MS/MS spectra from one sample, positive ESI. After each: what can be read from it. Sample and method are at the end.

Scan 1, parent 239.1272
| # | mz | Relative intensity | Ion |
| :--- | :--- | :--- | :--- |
| 1 | 75.8937 | 1 |  |
| 2 | 95.0774 | 1 |  |
| 3 | 104.9800 | 1 |  |
| 4 | 105.0337 | 22 | C7H5O+ (loss of C6H14O3) |
| 5 | 106.0477 | 1 |  |
| 6 | 107.0883 | 2 |  |
| 7 | 118.0952 | 1 |  |
| 8 | 156.0671 | 1 |  |
| 9 | 163.0756 | 100 | C10H11O2+ (loss of C3H8O2) |
| 10 | 164.0446 | 1 |  |
| 11 | 164.0816 | 16 |  |
| 12 | 165.0562 | 1 |  |
| 13 | 165.0745 | 1 |  |
| 14 | 178.0612 | 2 |  |
| 15 | 182.0596 | 2 |  |
| 16 | 223.1777 | 2 |  |
| 17 | 239.1249 | 4 |  |
-> C13H19O4+; most likely C13H18O4 as [M+H]+. No structure assigned. Likely class: Benzene and substituted derivatives. It comes off at 236 s.
Chance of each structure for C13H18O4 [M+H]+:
- 30% 1-(2-hydroxypropoxy)propan-2-yl benzoate, CC(O)COCC(C)OC(=O)c1ccccc1
- 12% 3-(3-hydroxypropoxy)propyl benzoate, O=C(OCCCOCCCO)c1ccccc1
- 6% 2-(2-hydroxypropoxy)propyl benzoate, CC(O)COC(C)COC(=O)c1ccccc1
- 6% 1-(1-hydroxypropan-2-yloxy)propan-2-yl benzoate, CC(CO)OCC(C)OC(=O)c1ccccc1
- 3% 2-(1-hydroxypropan-2-yloxy)propyl benzoate, CC(CO)OC(C)COC(=O)c1ccccc1
- 43% none of these

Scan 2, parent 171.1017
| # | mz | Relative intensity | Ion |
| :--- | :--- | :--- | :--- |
| 1 | 83.0540 | 4 |  |
| 2 | 83.0852 | 12 | C6H11+ (loss of C3H4O3) |
| 3 | 93.0485 | 4 |  |
| 4 | 93.0717 | 12 | C7H9+ (loss of C2H6O3) |
| 5 | 97.1019 | 78 | C7H13+ (loss of C2H2O3) |
| 6 | 98.1093 | 12 |  |
| 7 | 107.0854 | 22 | C8H11+ (loss of CH2O2 + H2O) |
| 8 | 109.1014 | 4 |  |
| 9 | 111.0340 | 4 |  |
| 10 | 111.0585 | 6 |  |
| 11 | 111.0790 | 7 | C7H11O+ (loss of C2H4O2) |
| 12 | 117.0771 | 4 |  |
| 13 | 125.0956 | 100 | C8H13O+ (loss of CH2O2) |
| 14 | 126.0420 | 4 |  |
| 15 | 126.0985 | 12 |  |
| 16 | 130.1213 | 4 |  |
| 17 | 135.0794 | 20 | C9H11O+ (loss of 2 H2O) |
| 18 | 136.0831 | 6 |  |
| 19 | 143.0701 | 4 | C7H11O3+ (loss of C2H4) |
| 20 | 143.1085 | 9 | C8H15O2+ (loss of CO) |
| 21 | 153.0878 | 11 |  |
| 22 | 154.0900 | 6 |  |
-> Ion formula C9H15O3+; adduct and structure open. It comes off at 188 s.

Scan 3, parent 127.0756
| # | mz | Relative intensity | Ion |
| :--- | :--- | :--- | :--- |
| 1 | 99.0815 | 76 | C6H11O+ (loss of CO) |
| 2 | 109.0664 | 11 | C7H9O+ (loss of H2O) |
| 3 | 120.9844 | 15 |  |
| 4 | 127.0762 | 100 | precursor |
-> Ion formula C7H11O2+; adduct and structure open. It comes off at 55 s.
Chance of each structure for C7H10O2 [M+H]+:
- 19% CC1CC(C)C(=O)C1=O
- 7% 2-methyl-5-oxohex-2-enal, CC(=O)CC=C(C)C=O
- 7% 3,3-dimethyl-4-methylideneoxolan-2-one, C=C1COC(=O)C1(C)C
- 67% none of these

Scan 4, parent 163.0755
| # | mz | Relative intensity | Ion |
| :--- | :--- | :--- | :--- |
| 1 | 77.0206 | 1 |  |
| 2 | 91.0419 | 1 |  |
| 3 | 91.0550 | 2 | C7H7+ (loss of C3H4O2) |
| 4 | 105.0340 | 36 | C7H5O+ (loss of C3H6O) |
| 5 | 106.0374 | 2 |  |
| 6 | 107.0631 | 1 |  |
| 7 | 119.0884 | 2 |  |
| 8 | 127.0824 | 1 |  |
| 9 | 163.0749 | 100 | precursor |
-> Ion formula C10H11O2+; adduct and structure open. Possibly formed in the source. It comes off at 241 s.

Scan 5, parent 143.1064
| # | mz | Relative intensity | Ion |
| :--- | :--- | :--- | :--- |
| 1 | 79.0547 | 2 |  |
| 2 | 81.0660 | 2 |  |
| 3 | 83.0481 | 1 |  |
| 4 | 83.0875 | 4 |  |
| 5 | 91.0456 | 1 |  |
| 6 | 96.0878 | 1 |  |
| 7 | 97.0509 | 2 |  |
| 8 | 97.0740 | 2 |  |
| 9 | 97.1018 | 39 | C7H13+ (loss of CH2O2) |
| 10 | 107.0847 | 8 | C8H11+ (loss of 2 H2O) |
| 11 | 108.0946 | 3 |  |
| 12 | 125.0694 | 6 |  |
| 13 | 125.0962 | 100 | C8H13O+ (loss of H2O) |
| 14 | 126.0986 | 8 |  |
| 15 | 141.0477 | 1 |  |
| 16 | 143.1067 | 74 | precursor |
-> Ion formula C8H15O2+; adduct and structure open. Likely class: Lactones. It comes off at 162 s.

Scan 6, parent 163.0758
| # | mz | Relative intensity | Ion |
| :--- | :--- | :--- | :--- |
| 1 | 86.9479 | 1 |  |
| 2 | 105.0338 | 26 | C7H5O+ (loss of C3H6O) |
| 3 | 106.0238 | 1 |  |
| 4 | 106.0403 | 5 |  |
| 5 | 163.0749 | 100 | precursor |
-> Ion formula C10H11O2+; adduct and structure open. Possibly formed in the source. It comes off at 244 s.

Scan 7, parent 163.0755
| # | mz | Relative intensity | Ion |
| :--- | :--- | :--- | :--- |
| 1 | 91.0539 | 1 |  |
| 2 | 105.0340 | 51 | C7H5O+ (loss of C3H6O) |
| 3 | 106.0379 | 3 |  |
| 4 | 163.0749 | 100 | precursor |
-> Ion formula C10H11O2+; adduct and structure open. Possibly formed in the source. It comes off at 242 s.

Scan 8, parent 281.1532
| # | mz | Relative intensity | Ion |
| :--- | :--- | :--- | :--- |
| 1 | 105.0679 | 3 |  |
| 2 | 107.0497 | 65 | C7H7O+ (loss of C12H14O) |
| 3 | 108.0528 | 9 |  |
| 4 | 121.0658 | 2 |  |
| 5 | 133.0645 | 33 | C9H9O+ (loss of C10H12O) |
| 6 | 134.0671 | 4 |  |
| 7 | 145.0606 | 3 |  |
| 8 | 147.0816 | 21 | C10H11O+ (loss of C9H10O) |
| 9 | 158.9898 | 3 |  |
| 10 | 159.1245 | 3 |  |
| 11 | 160.1202 | 2 |  |
| 12 | 161.0962 | 15 | C11H13O+ (loss of C8H8O) |
| 13 | 173.0665 | 3 |  |
| 14 | 183.0971 | 4 |  |
| 15 | 187.0608 | 5 |  |
| 16 | 187.1110 | 61 | C13H15O+ (loss of C6H6O) |
| 17 | 188.1167 | 5 |  |
| 18 | 223.1349 | 3 |  |
| 19 | 245.1165 | 2 |  |
| 20 | 246.1595 | 3 |  |
| 21 | 268.1013 | 3 |  |
| 22 | 281.1531 | 100 | precursor |
-> Ion formula C19H21O2+; adduct and structure open. It comes off at 189 s.

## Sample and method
Organism or sample type: Homo sapiens
Instrument: maXis
Clinical group: deceased
Treatment: decomposition of donor body outdoors
Method: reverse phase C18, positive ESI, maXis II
Extract: 80% methanol
Material: skin swab
Title: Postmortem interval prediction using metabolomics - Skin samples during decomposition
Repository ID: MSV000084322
